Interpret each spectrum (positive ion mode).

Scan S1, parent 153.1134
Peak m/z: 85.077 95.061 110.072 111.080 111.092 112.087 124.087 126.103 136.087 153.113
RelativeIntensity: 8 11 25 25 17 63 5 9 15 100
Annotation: Ion formula C7H13N4+; adduct and structure open. Confidence 1.00. Elutes at 573 s.
Peak assignments: m/z 85.077 C4H9N2+ loss of C3H4N2; m/z 95.061 C5H7N2+ loss of C2H6N2; m/z 110.072 C5H8N3+ loss of C2H5N; m/z 111.092 C6H11N2+ loss of CH2N2; m/z 112.087 C5H10N3+ loss of C2H3N; m/z 126.103 C6H12N3+ loss of HCN; m/z 153.113 C7H13N4+ (precursor)

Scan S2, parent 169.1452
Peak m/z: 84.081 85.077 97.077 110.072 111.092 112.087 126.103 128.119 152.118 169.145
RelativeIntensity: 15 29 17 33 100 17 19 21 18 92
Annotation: Ion formula C8H17N4+; adduct and structure open. Confidence 0.99. Elutes at 573 s.
Peak assignments: m/z 84.081 C5H10N+ loss of C3H7N3; m/z 85.077 C4H9N2+ loss of C4H8N2; m/z 97.077 C5H9N2+ loss of C3H8N2; m/z 110.072 C5H8N3+ loss of C3H9N; m/z 111.092 C6H11N2+ loss of C2H6N2; m/z 112.087 C5H10N3+ loss of C3H7N; m/z 126.103 C6H12N3+ loss of C2H5N; m/z 128.119 C6H14N3+ loss of C2H3N; m/z 152.118 C8H14N3+ loss of NH3; m/z 169.145 C8H17N4+ (precursor)

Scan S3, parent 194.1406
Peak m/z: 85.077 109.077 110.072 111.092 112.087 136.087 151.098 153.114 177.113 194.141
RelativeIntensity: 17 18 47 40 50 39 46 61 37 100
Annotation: Ion formula C9H16N5+; adduct and structure open. Confidence 1.00. Elutes at 574 s.
Peak assignments: m/z 85.077 C4H9N2+; m/z 109.077 C6H9N2+ loss of C3H7N3; m/z 110.072 C5H8N3+ loss of C4H8N2; m/z 111.092 C6H11N2+ loss of C3H5N3; m/z 112.087 C5H10N3+ loss of C4H6N2; m/z 151.098 C7H11N4+ loss of C2H5N; m/z 153.114 C7H13N4+ loss of C2H3N; m/z 194.141 C9H16N5+ (precursor)

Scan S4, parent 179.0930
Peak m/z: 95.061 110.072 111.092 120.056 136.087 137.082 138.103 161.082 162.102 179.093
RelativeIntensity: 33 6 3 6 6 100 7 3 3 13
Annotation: Ion formula C8H11N4O+; adduct and structure open. Confidence 1.00. Elutes at 575 s.
Peak assignments: m/z 95.061 C5H7N2+ loss of C3H4N2O; m/z 110.072 C5H8N3+ loss of C3H3NO; m/z 137.082 C6H9N4+ loss of C2H2O; m/z 179.093 C8H11N4O+ (precursor)

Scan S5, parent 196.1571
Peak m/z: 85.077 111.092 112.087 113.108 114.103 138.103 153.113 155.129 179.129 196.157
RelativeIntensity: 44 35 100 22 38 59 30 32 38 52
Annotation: Ion formula C9H18N5+; adduct and structure open. Confidence 0.98. Elutes at 575 s.
Peak assignments: m/z 85.077 C4H9N2+; m/z 111.092 C6H11N2+ loss of C3H7N3; m/z 112.087 C5H10N3+ loss of C4H8N2; m/z 113.108 C6H13N2+ loss of C3H5N3; m/z 114.103 C5H12N3+ loss of C4H6N2; m/z 138.103 C7H12N3+ loss of C2H6N2; m/z 155.129 C7H15N4+ loss of C2H3N; m/z 179.129 C9H15N4+ loss of NH3; m/z 196.157 C9H18N5+ (precursor)

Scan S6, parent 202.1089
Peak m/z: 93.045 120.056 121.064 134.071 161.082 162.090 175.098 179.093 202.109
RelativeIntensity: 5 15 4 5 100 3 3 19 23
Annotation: Ion formula C10H12N5+; adduct and structure open. Confidence 1.00. Elutes at 576 s.
Peak assignments: m/z 93.045 C5H5N2+; m/z 161.082 C8H9N4+ loss of C2H3N; m/z 202.109 C10H12N5+ (precursor)

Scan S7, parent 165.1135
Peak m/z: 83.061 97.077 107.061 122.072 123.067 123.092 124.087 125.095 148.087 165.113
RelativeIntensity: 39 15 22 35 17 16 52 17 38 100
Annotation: Ion formula C8H13N4+; adduct and structure open. Confidence 1.00. Elutes at 576 s.
Peak assignments: m/z 83.061 C4H7N2+ loss of C4H6N2; m/z 97.077 C5H9N2+ loss of C3H4N2; m/z 107.061 C6H7N2+ loss of C2H6N2; m/z 123.067 C5H7N4+ loss of C3H6; m/z 123.092 C7H11N2+ loss of CH2N2; m/z 148.087 C8H10N3+ loss of NH3; m/z 165.113 C8H13N4+ (precursor)

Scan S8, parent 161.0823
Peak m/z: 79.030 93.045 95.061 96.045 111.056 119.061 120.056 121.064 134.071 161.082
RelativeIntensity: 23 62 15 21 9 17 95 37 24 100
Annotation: Ion formula C8H9N4+; adduct and structure open. Confidence 1.00. Elutes at 577 s.
Peak assignments: m/z 79.030 C4H3N2+ loss of C4H6N2; m/z 93.045 C5H5N2+ loss of C3H4N2; m/z 95.061 C5H7N2+ loss of C3H2N2; m/z 119.061 C7H7N2+ loss of CH2N2; m/z 121.064 C6H7N3+•; m/z 161.082 C8H9N4+ (precursor)

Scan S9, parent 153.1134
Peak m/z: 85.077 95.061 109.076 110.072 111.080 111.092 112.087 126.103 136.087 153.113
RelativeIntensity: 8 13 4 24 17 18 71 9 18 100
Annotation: Ion formula C7H13N4+; adduct and structure open. Confidence 1.00. Elutes at 578 s.
Peak assignments: m/z 85.077 C4H9N2+ loss of C3H4N2; m/z 95.061 C5H7N2+ loss of C2H6N2; m/z 109.076 C6H9N2+ loss of CH4N2; m/z 110.072 C5H8N3+ loss of C2H5N; m/z 111.092 C6H11N2+ loss of CH2N2; m/z 112.087 C5H10N3+ loss of C2H3N; m/z 126.103 C6H12N3+ loss of HCN; m/z 153.113 C7H13N4+ (precursor)

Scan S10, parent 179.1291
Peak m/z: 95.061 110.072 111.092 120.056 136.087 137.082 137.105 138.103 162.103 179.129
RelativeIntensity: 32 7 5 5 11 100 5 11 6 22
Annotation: Ion formula C9H15N4+; adduct and structure open. Confidence 0.99. Elutes at 578 s.
Peak assignments: m/z 95.061 C5H7N2+ loss of C4H8N2; m/z 110.072 C5H8N3+ loss of C4H7N; m/z 111.092 C6H11N2+ loss of C3H4N2; m/z 137.082 C6H9N4+ loss of C3H6; m/z 138.103 C7H12N3+ loss of C2H3N; m/z 162.103 C9H12N3+ loss of NH3; m/z 179.129 C9H15N4+ (precursor)

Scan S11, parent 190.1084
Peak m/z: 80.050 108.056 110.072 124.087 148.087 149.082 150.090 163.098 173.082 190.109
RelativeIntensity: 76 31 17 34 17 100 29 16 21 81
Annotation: Ion formula C9H12N5+; adduct and structure open. Confidence 0.99. Elutes at 579 s.
Peak assignments: m/z 80.050 C5H6N+; m/z 108.056 C5H6N3+ loss of C4H6N2; m/z 110.072 C5H8N3+ loss of C4H4N2; m/z 148.087 C8H10N3+ loss of CH2N2; m/z 149.082 C7H9N4+ loss of C2H3N; m/z 150.090 C7H10N4+•; m/z 163.098 C8H11N4+ loss of HCN; m/z 173.082 C9H9N4+ loss of NH3; m/z 190.109 C9H12N5+ (precursor)

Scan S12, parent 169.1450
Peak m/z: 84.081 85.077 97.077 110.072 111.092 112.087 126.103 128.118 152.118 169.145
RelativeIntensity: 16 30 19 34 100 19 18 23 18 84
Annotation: Ion formula C8H17N4+; adduct and structure open. Confidence 0.99. Elutes at 579 s.
Peak assignments: m/z 84.081 C5H10N+ loss of C3H7N3; m/z 85.077 C4H9N2+ loss of C4H8N2; m/z 97.077 C5H9N2+ loss of C3H8N2; m/z 110.072 C5H8N3+ loss of C3H9N; m/z 111.092 C6H11N2+ loss of C2H6N2; m/z 112.087 C5H10N3+ loss of C3H7N; m/z 126.103 C6H12N3+ loss of C2H5N; m/z 128.118 C6H14N3+ loss of C2H3N; m/z 152.118 C8H14N3+ loss of NH3; m/z 169.145 C8H17N4+ (precursor)

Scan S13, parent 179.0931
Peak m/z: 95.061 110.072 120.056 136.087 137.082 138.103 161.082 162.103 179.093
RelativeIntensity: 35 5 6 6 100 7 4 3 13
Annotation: Ion formula C8H11N4O+; adduct and structure open. Confidence 1.00. Elutes at 580 s.
Peak assignments: m/z 95.061 C5H7N2+ loss of C3H4N2O; m/z 110.072 C5H8N3+ loss of C3H3NO; m/z 137.082 C6H9N4+ loss of C2H2O; m/z 179.093 C8H11N4O+ (precursor)

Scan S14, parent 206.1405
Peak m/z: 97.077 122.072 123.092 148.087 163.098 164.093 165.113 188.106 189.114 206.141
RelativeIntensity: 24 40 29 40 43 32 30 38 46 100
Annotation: Best ion formula, uncertain: C10H16N5+. Confidence 0.81. Elutes at 580 s.
Peak assignments: m/z 97.077 C5H9N2+; m/z 123.092 C7H11N2+ loss of C3H5N3; m/z 148.087 C8H10N3+ loss of C2H6N2; m/z 163.098 C8H11N4+ loss of C2H5N; m/z 164.093 C7H10N5+ loss of C3H6; m/z 165.113 C8H13N4+ loss of C2H3N; m/z 188.106 C10H12N4+•; m/z 189.114 C10H13N4+ loss of NH3; m/z 206.141 C10H16N5+ (precursor)

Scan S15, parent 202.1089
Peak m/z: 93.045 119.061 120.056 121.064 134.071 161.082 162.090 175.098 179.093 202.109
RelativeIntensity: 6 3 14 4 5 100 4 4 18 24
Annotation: Ion formula C10H12N5+; adduct and structure open. Confidence 1.00. Elutes at 581 s.
Peak assignments: m/z 93.045 C5H5N2+; m/z 161.082 C8H9N4+ loss of C2H3N; m/z 202.109 C10H12N5+ (precursor)

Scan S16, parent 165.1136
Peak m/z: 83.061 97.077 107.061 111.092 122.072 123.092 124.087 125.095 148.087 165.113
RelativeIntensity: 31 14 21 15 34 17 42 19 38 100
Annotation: Ion formula C8H13N4+; adduct and structure open. Confidence 1.00. Elutes at 581 s.
Peak assignments: m/z 83.061 C4H7N2+ loss of C4H6N2; m/z 97.077 C5H9N2+ loss of C3H4N2; m/z 107.061 C6H7N2+ loss of C2H6N2; m/z 111.092 C6H11N2+ loss of C2H2N2; m/z 123.092 C7H11N2+ loss of CH2N2; m/z 148.087 C8H10N3+ loss of NH3; m/z 165.113 C8H13N4+ (precursor)

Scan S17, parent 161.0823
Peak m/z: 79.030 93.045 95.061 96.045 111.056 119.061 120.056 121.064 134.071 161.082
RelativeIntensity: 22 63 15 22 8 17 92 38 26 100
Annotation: Ion formula C8H9N4+; adduct and structure open. Confidence 1.00. Elutes at 582 s.
Peak assignments: m/z 79.030 C4H3N2+ loss of C4H6N2; m/z 93.045 C5H5N2+ loss of C3H4N2; m/z 95.061 C5H7N2+ loss of C3H2N2; m/z 119.061 C7H7N2+ loss of CH2N2; m/z 121.064 C6H7N3+•; m/z 161.082 C8H9N4+ (precursor)

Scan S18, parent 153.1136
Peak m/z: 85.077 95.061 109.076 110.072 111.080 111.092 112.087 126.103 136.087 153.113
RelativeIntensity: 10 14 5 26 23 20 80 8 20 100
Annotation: Ion formula C7H13N4+; adduct and structure open. Confidence 1.00. Elutes at 583 s.
Peak assignments: m/z 85.077 C4H9N2+ loss of C3H4N2; m/z 95.061 C5H7N2+ loss of C2H6N2; m/z 109.076 C6H9N2+ loss of CH4N2; m/z 110.072 C5H8N3+ loss of C2H5N; m/z 111.092 C6H11N2+ loss of CH2N2; m/z 112.087 C5H10N3+ loss of C2H3N; m/z 126.103 C6H12N3+ loss of HCN; m/z 153.113 C7H13N4+ (precursor)

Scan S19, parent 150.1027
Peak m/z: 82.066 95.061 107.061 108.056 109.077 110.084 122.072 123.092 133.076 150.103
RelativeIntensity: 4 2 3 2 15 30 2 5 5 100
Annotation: Ion formula C8H12N3+; adduct and structure open. Confidence 1.00. Elutes at 583 s.
Peak assignments: m/z 82.066 C5H8N+ loss of C3H4N2; m/z 95.061 C5H7N2+ loss of C3H5N; m/z 107.061 C6H7N2+ loss of C2H5N; m/z 108.056 C5H6N3+ loss of C3H6; m/z 109.077 C6H9N2+ loss of C2H3N; m/z 123.092 C7H11N2+ loss of HCN; m/z 133.076 C8H9N2+ loss of NH3; m/z 150.103 C8H12N3+ (precursor)

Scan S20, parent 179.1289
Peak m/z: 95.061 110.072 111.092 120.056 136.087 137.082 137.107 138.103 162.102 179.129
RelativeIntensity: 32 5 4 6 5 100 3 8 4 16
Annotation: Ion formula C9H15N4+; adduct and structure open. Confidence 1.00. Elutes at 583 s.
Peak assignments: m/z 95.061 C5H7N2+ loss of C4H8N2; m/z 110.072 C5H8N3+ loss of C4H7N; m/z 137.082 C6H9N4+ loss of C3H6; m/z 138.103 C7H12N3+ loss of C2H3N; m/z 162.102 C9H12N3+ loss of NH3; m/z 179.129 C9H15N4+ (precursor)

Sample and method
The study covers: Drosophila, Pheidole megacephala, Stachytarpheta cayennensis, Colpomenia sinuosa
Acquired on: Q Exactive
Preparation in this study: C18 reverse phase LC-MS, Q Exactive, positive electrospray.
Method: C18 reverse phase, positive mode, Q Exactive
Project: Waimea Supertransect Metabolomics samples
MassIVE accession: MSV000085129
